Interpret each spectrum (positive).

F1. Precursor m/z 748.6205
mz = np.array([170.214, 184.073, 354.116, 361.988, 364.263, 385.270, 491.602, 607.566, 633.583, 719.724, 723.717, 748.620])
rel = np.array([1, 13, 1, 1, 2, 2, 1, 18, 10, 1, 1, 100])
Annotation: [M+H]+ of PC O-34:0, C42H86NO7P (rule-based lipid annotation). Only the total of carbons and double bonds is known. RT = 1246 s.
Peak formulas, by exact mass: m/z 748.620 precursor; m/z 633.583 C41H77O4+ loss of CH10NO3P; m/z 607.566 C39H75O4+ loss of C3H12NO3P; m/z 385.270 C18H42O6P+; m/z 184.073 C5H15NO4P+

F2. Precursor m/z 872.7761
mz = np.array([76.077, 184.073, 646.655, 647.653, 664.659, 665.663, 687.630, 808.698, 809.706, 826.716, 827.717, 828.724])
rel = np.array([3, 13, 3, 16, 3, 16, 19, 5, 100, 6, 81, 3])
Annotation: No confident match or formula. RT = 1246 s

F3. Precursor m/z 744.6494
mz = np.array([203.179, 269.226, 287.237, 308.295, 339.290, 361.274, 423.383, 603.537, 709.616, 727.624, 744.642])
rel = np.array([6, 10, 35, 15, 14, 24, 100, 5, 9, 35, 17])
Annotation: Level 3: DG 20:4_24:1 | C47H82O5 | [M+NH4]+. Double-bond positions are not determined. RT = 1256 s.
Peak formulas, by exact mass: m/z 727.624 C47H83O5+ loss of NH3; m/z 709.616 C47H81O4+ loss of H2O + NH3; m/z 603.537 C39H71O4+ loss of C8H15NO; m/z 423.383 C27H51O3+; m/z 361.274 C23H37O3+; m/z 339.290 C21H39O3+; m/z 308.295 C20H38NO+; m/z 287.237 C20H31O+; m/z 269.226 C20H29+; m/z 203.179 C15H23+

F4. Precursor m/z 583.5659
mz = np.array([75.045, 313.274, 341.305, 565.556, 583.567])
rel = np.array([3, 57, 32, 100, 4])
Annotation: The ion is C37H75O4+. RT = 1254 s.
Peak formulas, by exact mass: m/z 583.567 precursor; m/z 565.556 C37H73O3+ loss of H2O; m/z 341.305 C21H41O3+; m/z 313.274 C19H37O3+

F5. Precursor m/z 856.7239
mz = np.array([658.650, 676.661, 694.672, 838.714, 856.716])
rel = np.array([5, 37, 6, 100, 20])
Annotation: [M+H]+ of HexCer 44:1;O3, C50H97NO9. RT = 1254 s.
Peak formulas, by exact mass: m/z 856.716 precursor; m/z 838.714 C50H96NO8+ loss of H2O; m/z 694.672 C44H88NO4+ loss of C6H10O5; m/z 676.661 C44H86NO3+ loss of C6H12O6; m/z 658.650 C44H84NO2+ loss of C6H14O7

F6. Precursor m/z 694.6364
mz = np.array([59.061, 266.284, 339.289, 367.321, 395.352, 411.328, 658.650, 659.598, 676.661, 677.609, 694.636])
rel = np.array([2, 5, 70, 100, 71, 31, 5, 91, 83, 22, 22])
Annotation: DG 40:2, C43H80O5, [M+NH4]+; diacylglycerol by its class-specific fragments. RT = 1253 s.
Peak formulas, by exact mass: m/z 694.636 precursor; m/z 677.609 C43H81O5+ loss of NH3; m/z 659.598 C43H79O4+ loss of H2O + NH3; m/z 395.352 C25H47O3+; m/z 367.321 C23H43O3+; m/z 339.289 C21H39O3+; m/z 266.284 C18H36N+

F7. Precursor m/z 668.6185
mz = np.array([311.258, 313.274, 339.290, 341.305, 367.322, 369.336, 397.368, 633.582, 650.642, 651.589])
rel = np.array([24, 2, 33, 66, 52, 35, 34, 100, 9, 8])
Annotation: [M+NH4]+ of DG 38:1, C41H78O5 (rule-based lipid annotation). RT = 1263 s.
Peak formulas, by exact mass: m/z 651.589 C41H79O5+ loss of NH3; m/z 633.582 C41H77O4+ loss of H2O + NH3; m/z 397.368 C25H49O3+; m/z 369.336 C23H45O3+; m/z 367.322 C23H43O3+; m/z 341.305 C21H41O3+; m/z 339.290 C21H39O3+; m/z 311.258 C19H35O3+

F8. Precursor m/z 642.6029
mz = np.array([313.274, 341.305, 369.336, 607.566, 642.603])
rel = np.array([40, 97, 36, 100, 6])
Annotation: diacylglycerol; DG 36:0; C39H76O5; [M+NH4]+. Sum composition; the individual chains are not resolved. RT = 1253 s.
Peak formulas, by exact mass: m/z 642.603 precursor; m/z 607.566 C39H75O4+ loss of H2O + NH3; m/z 369.336 C23H45O3+; m/z 341.305 C21H41O3+; m/z 313.274 C19H37O3+

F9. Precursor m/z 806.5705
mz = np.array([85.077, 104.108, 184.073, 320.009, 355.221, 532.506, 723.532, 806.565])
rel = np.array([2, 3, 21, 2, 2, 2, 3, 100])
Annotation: Level 3: PC 38:6 | C46H80NO8P | [M+H]+. Only the total of carbons and double bonds is known. RT = 1268 s.
Peak formulas, by exact mass: m/z 806.565 precursor; m/z 723.532 C42H76O7P+ loss of C4H5NO; m/z 184.073 C5H15NO4P+; m/z 104.108 C5H14NO+

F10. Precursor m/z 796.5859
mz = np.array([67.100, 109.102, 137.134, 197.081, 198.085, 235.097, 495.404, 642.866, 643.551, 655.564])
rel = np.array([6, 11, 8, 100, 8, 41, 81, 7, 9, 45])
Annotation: Level 3: PE 40:4 | C45H82NO8P | [M+H]+. Only the total of carbons and double bonds is known. RT = 1267 s.
Peak formulas, by exact mass: m/z 655.564 C43H75O4+ loss of C2H8NO4P; m/z 495.404 C30H55O5+; m/z 235.097 C13H15O4+; m/z 197.081 C10H13O4+; m/z 137.134 C10H17+; m/z 109.102 C8H13+

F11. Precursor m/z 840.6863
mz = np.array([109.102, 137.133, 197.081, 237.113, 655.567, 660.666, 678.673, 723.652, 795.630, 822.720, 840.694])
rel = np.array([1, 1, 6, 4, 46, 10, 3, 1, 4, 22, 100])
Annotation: No annotation. RT = 1267 s

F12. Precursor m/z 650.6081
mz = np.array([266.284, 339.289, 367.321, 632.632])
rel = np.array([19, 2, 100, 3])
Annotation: Tentative composition C41H80NO4+. RT = 1250 s.
Peak formulas, by exact mass: m/z 367.321 C23H43O3+; m/z 266.284 C18H36N+

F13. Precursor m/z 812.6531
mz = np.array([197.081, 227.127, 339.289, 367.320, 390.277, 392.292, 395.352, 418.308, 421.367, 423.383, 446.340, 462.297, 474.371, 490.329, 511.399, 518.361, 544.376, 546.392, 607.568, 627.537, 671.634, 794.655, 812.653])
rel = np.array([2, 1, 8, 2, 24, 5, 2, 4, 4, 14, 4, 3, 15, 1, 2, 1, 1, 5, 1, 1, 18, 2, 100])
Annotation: [M+H]+ of PE O-42:3, C47H90NO7P. RT = 1245 s.
Peak formulas, by exact mass: m/z 812.653 precursor; m/z 671.634 C45H83O3+ loss of C2H8NO4P; m/z 546.392 C29H57NO6P+; m/z 544.376 C29H55NO6P+; m/z 474.371 C26H53NO4P+; m/z 462.297 C23H45NO6P+; m/z 423.383 C27H51O3+; m/z 421.367 C27H49O3+; m/z 395.352 C25H47O3+; m/z 367.320 C23H43O3+; m/z 339.289 C21H39O3+; m/z 197.081 C10H13O4+

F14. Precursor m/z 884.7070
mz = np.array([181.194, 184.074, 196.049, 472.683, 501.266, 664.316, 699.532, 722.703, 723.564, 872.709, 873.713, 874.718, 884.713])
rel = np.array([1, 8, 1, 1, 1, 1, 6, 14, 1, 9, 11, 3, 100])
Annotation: Level 4: C51H99NO8P+. RT = 1260 s.
Peak formulas, by exact mass: m/z 884.713 precursor; m/z 722.703 C46H92NO4+ loss of C5H7O4P; m/z 699.532 C40H76O7P+ loss of C11H23NO; m/z 184.074 C5H15NO4P+; m/z 181.194 C13H25+

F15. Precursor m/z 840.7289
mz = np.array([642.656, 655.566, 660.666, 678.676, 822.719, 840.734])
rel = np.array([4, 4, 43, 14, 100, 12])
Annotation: Ion C50H98NO8+, likely [M+H]+ of C50H97NO8; structure open. Likely class: Sphingolipids. RT = 1262 s.
Peak formulas, by exact mass: m/z 840.734 precursor; m/z 822.719 C50H96NO7+ loss of H2O; m/z 678.676 C44H88NO3+ loss of C6H10O5; m/z 660.666 C44H86NO2+ loss of C6H12O6

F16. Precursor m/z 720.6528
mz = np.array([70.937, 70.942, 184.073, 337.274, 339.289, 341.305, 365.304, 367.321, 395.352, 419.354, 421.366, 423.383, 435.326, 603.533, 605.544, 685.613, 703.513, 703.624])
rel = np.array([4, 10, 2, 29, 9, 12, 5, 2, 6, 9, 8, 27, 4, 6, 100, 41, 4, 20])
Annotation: The ion is C45H86NO5+. Likely class: Glycerolipids. RT = 1263 s.
Peak formulas, by exact mass: m/z 703.624 C45H83O5+ loss of NH3; m/z 685.613 C45H81O4+ loss of H2O + NH3; m/z 603.533 C39H71O4+ loss of C6H15NO; m/z 423.383 C27H51O3+; m/z 421.366 C27H49O3+; m/z 419.354 C27H47O3+; m/z 395.352 C25H47O3+; m/z 365.304 C23H41O3+; m/z 341.305 C21H41O3+; m/z 339.289 C21H39O3+; m/z 337.274 C21H37O3+

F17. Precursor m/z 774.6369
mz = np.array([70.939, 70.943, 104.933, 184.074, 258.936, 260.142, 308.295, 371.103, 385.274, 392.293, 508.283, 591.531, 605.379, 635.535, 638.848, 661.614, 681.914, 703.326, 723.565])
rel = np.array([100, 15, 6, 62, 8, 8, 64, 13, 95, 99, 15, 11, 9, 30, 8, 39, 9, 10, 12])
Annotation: Level 3: PC O-36:1 | C44H88NO7P | [M+H]+. Sum composition; the individual chains are not resolved. RT = 1253 s.
Peak formulas, by exact mass: m/z 661.614 C43H81O4+ loss of CH8NO3P; m/z 635.535 C36H76O6P+ loss of C8H13NO; m/z 591.531 C38H71O4+ loss of C6H18NO3P; m/z 308.295 C20H38NO+

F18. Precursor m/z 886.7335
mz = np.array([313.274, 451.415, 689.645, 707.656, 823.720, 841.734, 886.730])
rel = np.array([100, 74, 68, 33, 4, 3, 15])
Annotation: MGDG 16:0_26:1, C51H96O10, [M+NH4]+; monogalactosyldiacylglycerol by its class-specific fragments. RT = 1265 s.
Peak formulas, by exact mass: m/z 886.730 precursor; m/z 707.656 C45H87O5+ loss of C6H13NO5; m/z 689.645 C45H85O4+ loss of C6H15NO6; m/z 451.415 C29H55O3+; m/z 313.274 C19H37O3+

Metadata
Organism: Mus musculus
Instrument: Q Exactive
Extract: chloroform lipid extract, 3x diluted
Material: whole brain
Genotype: wild type
Data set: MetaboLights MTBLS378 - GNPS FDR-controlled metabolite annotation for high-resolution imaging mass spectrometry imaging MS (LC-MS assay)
